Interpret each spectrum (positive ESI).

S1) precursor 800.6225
{"ms2": [[100.113, 59, "C6H14N+"], [184.072, 94], [299.257, 20], [339.290, 999, "C21H39O3+"], [355.293, 28], [384.328, 179, "C26H42NO+"], [401.353, 220], [523.475, 114, "C33H63O4+"], [603.531, 823, "C39H71O4+"], [621.546, 158, "C39H73O5+"], [665.589, 849], [665.637, 83], [683.614, 71, "C42H83O6+"], [683.643, 52], [701.570, 25], [701.614, 484], [800.620, 310, "C45H86NO10+ (precursor)"]]}
Assignment: Level 4: C45H86NO10+. It comes off at 690 s.

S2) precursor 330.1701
{"ms2": [[77.039, 107, "C6H5+"], [79.056, 87, "C6H7+"], [91.054, 292, "C7H7+"], [103.055, 109, "C8H7+"], [105.070, 884], [107.049, 560, "C7H7O+"], [115.055, 145, "C9H7+"], [117.071, 84, "C9H9+"], [121.065, 445, "C8H9O+"], [131.084, 80], [133.065, 999, "C9H9O+"], [145.064, 167, "C10H9O+"], [147.079, 119, "C10H11O+"], [159.081, 166, "C11H11O+"], [163.075, 645, "C10H11O2+"], [177.092, 106], [189.091, 295, "C12H13O2+"], [236.081, 98]]}
Assignment: [M+NH4]+ of C19H20O4. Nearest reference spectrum 2,2`-{Methylenebis[(4,1-phenylene)oxymethylene]}bis(oxirane), C(Oc1ccc(Cc2ccc(OCC3CO3)cc2)cc1)C1CO1; the fit is partial, so an isomer is as likely. It comes off at 667 s.

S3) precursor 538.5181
{"ms2": [[82.065, 27], [236.228, 49], [252.268, 64, "C17H34N+"], [252.292, 21], [256.260, 44], [264.269, 999, "C18H34N+"], [282.044, 38], [282.278, 135, "C18H36NO+"], [283.051, 22], [296.259, 91, "C18H34NO2+"], [502.491, 49], [520.502, 552]]}
Assignment: Lipid: Cer 18:1;O2/16:0 (C34H67NO3, [M+H]+). It comes off at 679 s.

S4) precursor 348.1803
{"ms2": [[77.038, 74, "C6H5+"], [79.056, 50], [91.055, 168, "C7H7+"], [93.069, 70, "C7H9+"], [105.069, 484, "C8H9+"], [107.049, 423, "C7H7O+"], [109.068, 97], [119.091, 61], [121.065, 213, "C8H9O+"], [131.048, 65, "C9H7O+"], [133.065, 999, "C9H9O+"], [135.083, 70], [145.062, 130], [147.081, 117, "C10H11O+"], [163.075, 179, "C10H11O2+"], [181.084, 183], [207.100, 127, "C12H15O3+"], [265.120, 52]]}
Assignment: Ion formula C19H26NO5+; adduct and structure open. It comes off at 665 s.

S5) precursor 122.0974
{"ms2": [[41.041, 26], [53.041, 79], [65.041, 36], [66.048, 35], [77.039, 393, "C6H5+ (C2H7N lost)"], [78.037, 59], [79.054, 426, "C6H7+ (C2H5N lost)"], [80.050, 43, "C5H6N+ (C3H6 lost)"], [81.070, 43, "C6H9+ (C2H3N lost)"], [91.053, 29, "C7H7+ (CH5N lost)"], [92.050, 44, "C6H6N+ (C2H6 lost)"], [93.064, 24], [94.064, 30, "C6H8N+ (C2H4 lost)"], [104.049, 26], [106.065, 360, "C7H8N+ (CH4 lost)"], [107.073, 186], [120.080, 138], [122.096, 999, "C8H12N+ (precursor)"]]}
Assignment: Ion C8H12N+, likely [M+H]+ of C8H11N; structure open. Likely class: Pyridines and derivatives. It comes off at 668 s.
Possible structures for C8H11N [M+H]+ (probability): 2,4,6-Trimethylpyridine, Cc1cc(C)nc(C)c1: 28% | 2,3,6-trimethylpyridine, Cc1ccc(C)c(C)n1: 6% | 2,3,5-Trimethylpyridine, Cc1cnc(C)c(C)c1: 4% | other: 62%

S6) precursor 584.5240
{"ms2": [[57.072, 46], [97.103, 60, "C7H13+"], [109.100, 120, "C8H13+"], [280.291, 51], [283.278, 52], [284.286, 77], [285.239, 103], [297.242, 106, "C18H33O3+"], [299.264, 106], [311.256, 832, "C19H35O3+"], [313.271, 891], [325.271, 110], [547.758, 72], [549.444, 108], [549.470, 499], [549.491, 999, "C35H65O4+ (H2O + NH3 lost)"], [566.539, 510], [566.565, 36]]}
Assignment: Head-group and chain ions give diacylglycerol: DG 16:0_16:1, C35H66O5, [M+NH4]+. It comes off at 689 s.

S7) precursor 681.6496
{"ms2": [[100.113, 38], [364.356, 91, "C24H46NO+"], [381.384, 354, "C24H49N2O+"], [645.628, 999, "C42H81N2O2+ (2 H2O lost)"], [663.637, 273, "C42H83N2O3+ (H2O lost)"], [664.437, 24], [664.464, 38], [681.649, 563, "C42H85N2O4+ (precursor)"]]}
Assignment: Ion formula C42H85N2O4+; adduct and structure open. Likely class: Fatty Acyls. It comes off at 661 s.

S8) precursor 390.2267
{"ms2": [[91.055, 92, "C7H7+"], [105.071, 277, "C8H9+"], [107.050, 379, "C7H7O+"], [119.087, 99, "C9H11+"], [121.066, 188, "C8H9O+"], [132.064, 60], [133.066, 999, "C9H9O+"], [135.083, 79], [145.065, 144, "C10H9O+"], [147.081, 387, "C10H11O+"], [155.070, 72, "C8H11O3+"], [163.075, 369, "C10H11O2+"], [165.092, 45, "C10H13O2+"], [173.082, 159, "C8H13O4+"], [181.086, 219, "C10H13O3+"], [207.103, 61, "C12H15O3+"], [249.148, 51, "C15H21O3+"], [373.188, 295]]}
Assignment: Ion formula C22H32NO5+; adduct and structure open. It comes off at 669 s.

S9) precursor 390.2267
{"ms2": [[91.055, 102, "C7H7+"], [105.071, 267, "C8H9+"], [107.050, 353, "C7H7O+"], [119.087, 83, "C9H11+"], [121.066, 157, "C8H9O+"], [133.065, 999, "C9H9O+"], [135.081, 61, "C9H11O+"], [145.064, 141, "C10H9O+"], [147.081, 384, "C10H11O+"], [155.073, 65], [159.080, 52, "C11H11O+"], [163.076, 370, "C10H11O2+"], [165.095, 53], [173.081, 152, "C8H13O4+"], [181.085, 227, "C10H13O3+"], [207.105, 46], [331.151, 65], [373.187, 267]]}
Assignment: Ion formula C22H32NO5+; adduct and structure open. It comes off at 667 s.

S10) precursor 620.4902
{"ms2": [[81.070, 29], [95.087, 35], [124.007, 133, "C2H6NO3S+"], [268.273, 26], [334.215, 22], [334.240, 954], [352.254, 669, "C17H38NO4S+"], [584.448, 135], [584.488, 423, "C34H66NO6+ (H4S lost)"], [602.450, 79], [602.480, 663, "C34H68NO5S+ (H2O lost)"], [602.521, 118], [620.488, 999, "C34H70NO6S+ (precursor)"]]}
Assignment: Ion C34H70NO6S+, likely [M+H]+ of C34H69NO6S; structure open. Likely class: Fatty Acyls. It comes off at 662 s.
Possible structures for C34H69NO6S [M+H]+ (probability): Sulfobacin A, CC(C)CCCCCCCCCCCC(O)CC(=O)NC(CS(=O)(=O)O)C(O)CCCCCCCCCCCC(C)C: 30% | CCCCCCCCCCCCCCCC(O)C(=O)NC(CS(=O)(=O)O)C(O)CCCCCCCCCCCCCC: 17% | CC(C)CCCCCCCCCCCCC(O)C(=O)NC(CS(=O)(=O)O)C(O)CCCCCCCCCCCC(C)C (in silico): 5% | other: 48%

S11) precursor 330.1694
{"ms2": [[77.041, 95], [91.056, 288], [103.057, 170], [105.071, 712], [107.050, 590, "C7H7O+"], [115.056, 200], [121.065, 343, "C8H9O+"], [131.050, 211], [133.066, 999, "C9H9O+"], [135.080, 88], [145.067, 197], [147.083, 107], [159.081, 226, "C11H11O+"], [163.075, 655, "C10H11O2+"], [177.091, 95], [189.091, 362, "C12H13O2+"], [207.105, 100], [330.168, 134, "C19H24NO4+ (precursor)"]]}
Assignment: Tentative: 2,2`-{Methylenebis[(4,1-phenylene)oxymethylene]}bis(oxirane) (C19H20O4, [M+NH4]+), c1(OCC2CO2)ccc(Cc2ccc(OCC3CO3)cc2)cc1, or a close isomer. It comes off at 659 s.

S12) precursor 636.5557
{"ms2": [[81.070, 26], [83.087, 31], [95.087, 44, "C7H11+"], [109.102, 24], [121.103, 27], [245.230, 40], [247.247, 24], [263.240, 21], [337.272, 415, "C21H37O3+"], [339.287, 779, "C21H39O3+"], [535.445, 24], [601.468, 32], [601.518, 999, "C39H69O4+ (H2O + NH3 lost)"], [619.496, 111], [619.536, 152]]}
Assignment: Level 3: DG 18:1_18:2 | C39H70O5 | [M+NH4]+. It comes off at 690 s.

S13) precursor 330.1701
{"ms2": [[79.055, 134, "C6H7+"], [91.055, 349, "C7H7+"], [103.055, 125, "C8H7+"], [105.070, 872], [107.049, 592, "C7H7O+"], [115.054, 127, "C9H7+"], [117.071, 69, "C9H9+"], [121.065, 344, "C8H9O+"], [131.047, 73], [133.064, 999, "C9H9O+"], [135.080, 69], [145.065, 148, "C10H9O+"], [147.084, 97], [159.079, 164, "C11H11O+"], [163.076, 623, "C10H11O2+"], [165.068, 93], [189.090, 229, "C12H13O2+"], [330.170, 175, "C19H24NO4+ (precursor)"]]}
Assignment: [M+NH4]+ of C19H20O4. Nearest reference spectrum 2,2`-{Methylenebis[(4,1-phenylene)oxymethylene]}bis(oxirane), c1(OCC2CO2)ccc(Cc2ccc(OCC3CO3)cc2)cc1; the fit is partial, so an isomer is as likely. It comes off at 668 s.

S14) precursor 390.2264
{"ms2": [[91.055, 131, "C7H7+"], [105.071, 207, "C8H9+"], [107.050, 373, "C7H7O+"], [111.045, 54, "C6H7O2+"], [119.087, 72, "C9H11+"], [121.065, 178, "C8H9O+"], [131.048, 61], [133.065, 999, "C9H9O+"], [135.081, 87, "C9H11O+"], [145.068, 147], [147.081, 400, "C10H11O+"], [155.071, 81, "C8H11O3+"], [163.076, 399, "C10H11O2+"], [165.091, 54, "C10H13O2+"], [173.083, 132], [181.087, 261, "C10H13O3+"], [207.102, 80, "C12H15O3+"], [373.187, 298]]}
Assignment: Ion formula C22H32NO5+; adduct and structure open. It comes off at 659 s.

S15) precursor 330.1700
{"ms2": [[79.055, 119, "C6H7+"], [91.055, 236, "C7H7+"], [103.054, 111, "C8H7+"], [105.070, 797], [107.050, 561, "C7H7O+"], [115.058, 81], [121.065, 420, "C8H9O+"], [131.046, 80], [131.087, 85], [133.065, 999, "C9H9O+"], [145.066, 181, "C10H9O+"], [147.082, 138, "C10H11O+"], [159.083, 244], [163.075, 673, "C10H11O2+"], [177.091, 126], [189.091, 363, "C12H13O2+"], [295.134, 83], [330.169, 232, "C19H24NO4+ (precursor)"]]}
Assignment: Formula C19H20O4, ion [M+NH4]+. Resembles 2,2`-{Methylenebis[(4,1-phenylene)oxymethylene]}bis(oxirane) (C1(COc2ccc(Cc3ccc(OCC4CO4)cc3)cc2)CO1) but not peak for peak; possibly an isomer. It comes off at 661 s.

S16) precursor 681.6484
{"ms2": [[100.112, 47, "C6H14N+"], [364.357, 82, "C24H46NO+"], [381.383, 352, "C24H49N2O+"], [496.269, 48], [552.334, 54], [608.398, 58], [645.626, 999, "C42H81N2O2+ (2 H2O lost)"], [663.638, 255, "C42H83N2O3+ (H2O lost)"], [664.452, 172], [681.647, 369, "C42H85N2O4+ (precursor)"]]}
Assignment: Ion formula C42H85N2O4+; adduct and structure open. Likely class: Fatty Acyls. It comes off at 659 s.

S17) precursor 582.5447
{"ms2": [[264.267, 34], [266.279, 69], [278.284, 68, "C19H36N+"], [306.316, 46, "C21H40N+"], [324.323, 106], [518.513, 89], [528.514, 23], [536.519, 45], [546.517, 35], [564.533, 999, "C36H70NO3+ (H2O lost)"]]}
Assignment: Ion C36H72NO4+, likely [M+H]+ of C36H71NO4; structure open. It comes off at 681 s.

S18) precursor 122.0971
{"ms2": [[41.041, 32], [51.026, 33], [53.041, 84], [65.040, 48, "C5H5+ (C3H7N lost)"], [66.049, 23], [67.044, 19], [77.040, 335, "C6H5+ (C2H7N lost)"], [78.034, 21, "C5H4N+ (C3H8 lost)"], [79.055, 414, "C6H7+ (C2H5N lost)"], [80.051, 54, "C5H6N+ (C3H6 lost)"], [81.071, 30, "C6H9+ (C2H3N lost)"], [92.050, 39, "C6H6N+ (C2H6 lost)"], [94.066, 18, "C6H8N+ (C2H4 lost)"], [105.056, 14], [106.065, 314, "C7H8N+ (CH4 lost)"], [107.073, 170], [120.081, 109], [122.096, 999, "C8H12N+ (precursor)"]]}
Assignment: Ion C8H12N+, likely [M+H]+ of C8H11N; structure open. Likely class: Pyridines and derivatives. It comes off at 662 s.
Possible structures for C8H11N [M+H]+ (probability): 2,4,6-Trimethylpyridine, Cc1cc(C)nc(C)c1: 28% | 2,3,6-trimethylpyridine, Cc1ccc(C)c(C)n1: 6% | 2,3,5-Trimethylpyridine, Cc1cnc(C)c(C)c1: 4% | other: 62%

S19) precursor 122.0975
{"ms2": [[41.042, 32], [51.024, 37, "C4H3+ (C4H9N lost)"], [53.040, 108], [65.039, 40, "C5H5+ (C3H7N lost)"], [66.047, 23], [77.039, 380, "C6H5+ (C2H7N lost)"], [78.035, 54, "C5H4N+ (C3H8 lost)"], [79.054, 509, "C6H7+ (C2H5N lost)"], [80.050, 52, "C5H6N+ (C3H6 lost)"], [80.065, 23], [81.070, 60, "C6H9+ (C2H3N lost)"], [92.049, 41, "C6H6N+ (C2H6 lost)"], [93.057, 22], [94.064, 27, "C6H8N+ (C2H4 lost)"], [106.065, 474, "C7H8N+ (CH4 lost)"], [107.072, 237], [120.079, 112], [122.095, 999, "C8H12N+ (precursor)"]]}
Assignment: Ion C8H12N+, likely [M+H]+ of C8H11N; structure open. Likely class: Pyridines and derivatives. It comes off at 667 s.
Possible structures for C8H11N [M+H]+ (probability): 2,4,6-Trimethylpyridine, Cc1cc(C)nc(C)c1: 28% | 2,3,6-trimethylpyridine, Cc1ccc(C)c(C)n1: 6% | 2,3,5-Trimethylpyridine, Cc1cnc(C)c(C)c1: 4% | other: 62%

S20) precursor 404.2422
{"ms2": [[91.056, 184, "C7H7+"], [105.069, 329, "C8H9+"], [107.049, 431, "C7H7O+"], [115.052, 104], [119.086, 106, "C9H11+"], [121.066, 89, "C8H9O+"], [133.065, 999, "C9H9O+"], [135.074, 84], [145.065, 309, "C10H9O+"], [147.080, 556, "C10H11O+"], [163.074, 944, "C10H11O2+"], [165.088, 176], [173.093, 159], [181.082, 130], [237.147, 99, "C14H21O3+"], [263.161, 118], [277.115, 107], [336.131, 118]]}
Assignment: Ion formula C23H34NO5+; adduct and structure open. It comes off at 660 s.

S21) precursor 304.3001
{"ms2": [[58.069, 123], [91.056, 699, "C7H7+"], [94.070, 56], [212.239, 392, "C14H30N+ (C7H8 lost)"], [304.298, 999, "C21H38N+ (precursor)"]]}
Assignment: [M]+ of C21H38N: Benzododecinium, CCCCCCCCCCCC[N+](C)(C)Cc1ccccc1, or an isomer much like it. Likely class: Benzene and substituted derivatives. It comes off at 661 s.
Possible structures for C21H38N [M]+ (probability): Benzododecinium, CCCCCCCCCCCC[N+](C)(C)Cc1ccccc1: 48% | other: 52%

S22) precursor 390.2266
{"ms2": [[91.057, 115], [105.071, 166, "C8H9+"], [107.050, 373, "C7H7O+"], [119.086, 108, "C9H11+"], [121.066, 173, "C8H9O+"], [133.066, 999, "C9H9O+"], [135.081, 125, "C9H11O+"], [145.068, 125], [147.082, 392, "C10H11O+"], [155.072, 63, "C8H11O3+"], [159.080, 59, "C11H11O+"], [163.076, 348, "C10H11O2+"], [165.094, 69], [173.082, 170, "C8H13O4+"], [181.087, 235, "C10H13O3+"], [207.104, 92], [249.146, 56], [373.187, 349]]}
Assignment: Ion formula C22H32NO5+; adduct and structure open. It comes off at 661 s.

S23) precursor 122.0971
{"ms2": [[41.041, 19], [51.025, 32], [53.040, 66], [65.039, 38, "C5H5+ (C3H7N lost)"], [66.048, 45], [67.054, 23, "C5H7+ (C3H5N lost)"], [77.039, 315, "C6H5+ (C2H7N lost)"], [78.035, 46, "C5H4N+ (C3H8 lost)"], [79.055, 450, "C6H7+ (C2H5N lost)"], [80.050, 54, "C5H6N+ (C3H6 lost)"], [81.071, 55, "C6H9+ (C2H3N lost)"], [92.050, 28, "C6H6N+ (C2H6 lost)"], [94.065, 28, "C6H8N+ (C2H4 lost)"], [105.055, 16], [106.065, 329, "C7H8N+ (CH4 lost)"], [107.073, 195], [120.080, 116], [122.096, 999, "C8H12N+ (precursor)"]]}
Assignment: Ion C8H12N+, likely [M+H]+ of C8H11N; structure open. Likely class: Pyridines and derivatives. It comes off at 660 s.
Possible structures for C8H11N [M+H]+ (probability): 2,4,6-Trimethylpyridine, Cc1cc(C)nc(C)c1: 28% | 2,3,6-trimethylpyridine, Cc1ccc(C)c(C)n1: 6% | 2,3,5-Trimethylpyridine, Cc1cnc(C)c(C)c1: 4% | other: 62%

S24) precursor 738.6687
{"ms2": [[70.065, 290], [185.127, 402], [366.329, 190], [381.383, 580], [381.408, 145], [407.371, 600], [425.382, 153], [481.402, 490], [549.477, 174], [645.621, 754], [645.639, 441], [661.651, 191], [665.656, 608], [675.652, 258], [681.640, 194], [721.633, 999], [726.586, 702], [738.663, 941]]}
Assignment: Unassigned. It comes off at 670 s.

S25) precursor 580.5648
{"ms2": [[83.090, 24], [97.098, 29], [242.247, 41, "C15H32NO+"], [256.262, 123, "C16H34NO+"], [294.329, 20], [306.314, 112, "C21H40N+"], [324.324, 136, "C21H42NO+"], [332.294, 21], [544.522, 51], [562.556, 999, "C37H72NO2+ (H2O lost)"], [562.601, 24], [580.561, 516, "C37H74NO3+ (precursor)"]]}
Assignment: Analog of Cer 35:1;O2; mass difference +28.0313, +C2H4. Formula C37H73NO3, [M+H]+. Most simply C2H4 more (chain two carbons longer, or two methyls), position undetermined. The formula is firmer than the structure. It comes off at 698 s.

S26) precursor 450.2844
{"ms2": [[60.085, 32], [91.057, 31], [105.071, 153, "C8H9+"], [107.049, 142, "C7H7O+"], [117.072, 28], [119.086, 56, "C9H11+"], [121.065, 60, "C8H9O+"], [133.066, 999, "C9H9O+"], [135.089, 45], [145.061, 31], [145.069, 133], [147.081, 482, "C10H11O+"], [163.078, 41], [165.091, 74, "C10H13O2+"], [181.085, 355, "C10H13O3+"], [223.136, 96], [391.214, 114, "C22H31O6+ (C3H9N lost)"], [433.256, 53, "C25H37O6+ (NH3 lost)"]]}
Assignment: Ion C25H40NO6+, likely [M+NH4]+ of C25H36O6; structure open. Likely class: Benzene and substituted derivatives. It comes off at 669 s.

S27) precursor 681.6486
{"ms2": [[100.112, 54, "C6H14N+"], [364.357, 91, "C24H46NO+"], [381.383, 415, "C24H49N2O+"], [608.393, 21], [643.611, 21], [645.629, 999, "C42H81N2O2+ (2 H2O lost)"], [663.633, 293], [681.647, 486, "C42H85N2O4+ (precursor)"]]}
Assignment: Ion C42H85N2O4+, likely [M+H]+ of C42H84N2O4; structure open. Likely class: Fatty Acyls. It comes off at 667 s.
Possible structures for C42H84N2O4 [M+H]+ (probability): CCCCCCC(O)CCCCCCCCCCC(=O)NCCCCCCNC(=O)CCCCCCCCCCC(O)CCCCCC: 46% | CCCCCCCCC(O)CCCCCCCCC(=O)NCCCCCCNC(=O)CCCCCCCCC(O)CCCCCCCC: 5% | other: 49%

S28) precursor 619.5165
{"ms2": [[87.043, 15, "C4H7O2+"], [136.115, 10], [195.039, 12], [297.193, 16], [332.292, 216, "C22H38NO+"], [334.237, 12], [335.263, 10], [339.241, 44, "C22H31N2O+"], [353.127, 28], [353.243, 10], [374.344, 236, "C25H44NO+"], [381.283, 52], [398.377, 15, "C28H48N+"], [416.386, 352, "C28H50NO+"], [601.468, 99], [601.541, 13], [602.458, 67], [619.524, 999, "C41H67N2O2+ (precursor)"]]}
Assignment: Ion C41H67N2O2+, likely [M+H]+ of C41H66N2O2; structure open. Likely class: Benzene and substituted derivatives. It comes off at 697 s.
Possible structures for C41H66N2O2 [M+H]+ (probability): CCCCCCCCCCCCCCCC(=O)N(C(=O)Nc1c(C(C)C)cccc1C(C)C)c1c(C(C)C)cccc1C(C)C (in silico): 16% | other: 84%

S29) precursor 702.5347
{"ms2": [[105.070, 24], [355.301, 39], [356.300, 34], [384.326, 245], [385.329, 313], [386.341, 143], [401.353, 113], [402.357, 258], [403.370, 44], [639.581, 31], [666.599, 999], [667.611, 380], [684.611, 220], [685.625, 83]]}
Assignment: Unknown. It comes off at 677 s.

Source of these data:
Source given for the study: unidentified soil organisms
MS platform: TripleTOF 5600
Study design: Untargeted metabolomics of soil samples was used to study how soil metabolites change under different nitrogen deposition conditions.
Material: soil
Method: positive mode, TripleTOF 5600
Data set: Nitrogen deposition soil samples
Tags: untargeted soil metabolomics
